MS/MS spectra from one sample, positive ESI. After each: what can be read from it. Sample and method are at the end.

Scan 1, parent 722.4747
[(60.081, 0.06) (C3H10N+),(67.055, 0.05) (C5H7+),(71.074, 0.03),(79.055, 0.04) (C6H7+),(81.070, 0.04),(86.097, 0.29) (C5H12N+),(91.055, 0.07) (C7H7+),(93.070, 0.03),(95.086, 0.04),(98.984, 0.03),(105.070, 0.03),(117.070, 0.03),(125.000, 0.20) (C2H6O4P+),(184.073, 1.00) (C5H15NO4P+),(185.077, 0.07),(581.456, 0.04)]
ID: Lipid: PC 32:6 (C40H68NO8P, [M+H]+). Eluted at 197 s.

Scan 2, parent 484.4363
[(57.034, 0.03),(57.071, 0.11) (C4H9+),(60.081, 0.09) (C3H10N+),(62.061, 0.10) (C2H8NO+),(71.086, 0.07) (C5H11+),(85.029, 1.00) (C4H5O2+),(85.102, 0.03),(86.032, 0.04),(95.086, 0.03),(104.107, 0.04),(311.313, 0.05),(341.304, 0.07) (C21H41O3+),(342.308, 0.41),(343.311, 0.06),(484.435, 0.43) (C29H58NO4+ (precursor))]
ID: CAR 22:0, C29H57NO4, [M+H]+; acylcarnitine by its class-specific fragments. The spectrum gives chain length, not branching or attachment site. Eluted at 194 s.

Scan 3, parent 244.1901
[(55.055, 0.83) (C4H7+),(57.071, 0.29) (C4H9+),(67.055, 0.44) (C5H7+),(69.070, 0.81) (C5H9+),(79.055, 0.26) (C6H7+),(81.070, 0.79) (C6H9+),(83.086, 1.00) (C6H11+),(93.070, 0.37) (C7H9+),(95.086, 0.54) (C7H11+),(97.065, 0.19) (C6H9O+),(97.102, 0.77) (C7H13+),(107.086, 0.45) (C8H11+),(111.081, 0.16) (C7H11O+),(121.101, 0.44) (C9H13+),(133.101, 0.17),(163.148, 0.88) (C12H19+ loss of CH7NO3),(181.159, 0.82) (C12H21O+ loss of CH5NO2),(198.185, 0.17) (C12H24NO+ loss of CH2O2),(209.154, 0.20) (C13H21O2+ loss of H2O + NH3),(226.180, 0.27) (C13H24NO2+ loss of H2O),(227.163, 0.31),(244.191, 0.38) (C13H26NO3+ (precursor))]
ID: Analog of Brassylic acid (O=C(O)CCCCCCCCCCCC(=O)O); mass difference -0.9840, +HN -O. Likely C13H25NO3, observed as [M+H]+. Reads as O replaced by NH (such as acid to amide). Treat the relationship as a lead only. Eluted at 194 s.

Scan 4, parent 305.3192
[(55.055, 0.21) (C4H7+),(57.071, 0.12) (C4H9+),(67.055, 1.00) (C5H7+),(69.071, 0.27) (C5H9+),(79.055, 0.21) (C6H7+),(81.070, 0.84) (C6H9+),(83.086, 0.19) (C6H11+),(91.055, 0.32),(93.070, 0.24) (C7H9+),(95.086, 0.70) (C7H11+),(96.089, 0.10),(97.102, 0.16) (C7H13+),(107.086, 0.12) (C8H11+),(109.101, 0.21) (C8H13+),(111.117, 0.10) (C8H15+),(113.060, 0.66),(121.101, 0.19) (C9H13+),(123.117, 0.18) (C9H15+),(135.117, 0.12) (C10H15+),(137.132, 0.20) (C10H17+),(167.993, 0.10),(303.305, 0.27)]
ID: Composition C22H41+; not identified further. Eluted at 215 s.

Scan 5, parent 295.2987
[(55.055, 0.47) (C4H7+),(57.034, 0.27) (C3H5O+),(57.071, 0.71) (C4H9+),(67.055, 0.64) (C5H7+),(69.070, 0.78) (C5H9+),(71.086, 0.46) (C5H11+),(79.055, 0.16) (C6H7+),(81.070, 0.91) (C6H9+),(83.086, 0.57) (C6H11+),(85.102, 0.53) (C6H13+),(91.055, 0.19),(93.070, 0.14) (C7H9+),(95.086, 1.00) (C7H11+),(97.101, 0.68) (C7H13+),(109.101, 0.61) (C8H13+),(111.117, 0.27) (C8H15+),(113.096, 0.34) (C7H13O+),(123.117, 0.30) (C9H15+),(137.132, 0.12) (C10H17+),(277.216, 0.17),(277.289, 0.20) (C20H37+ loss of H2O),(295.299, 0.47) (C20H39O+ (precursor))]
ID: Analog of FA 22:1; mass difference -44.0262, -C2H4O. Ion C20H39O+, neutral C20H38O. The formula is firmer than the structure. Eluted at 194 s.

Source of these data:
Species: Mus musculus
Acquired on: Q Exactive
Study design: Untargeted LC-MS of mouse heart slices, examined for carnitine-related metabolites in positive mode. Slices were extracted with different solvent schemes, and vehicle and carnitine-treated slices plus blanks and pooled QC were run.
Sample: material: heart slices; method: C8 column, positive mode, Q Exactive
Data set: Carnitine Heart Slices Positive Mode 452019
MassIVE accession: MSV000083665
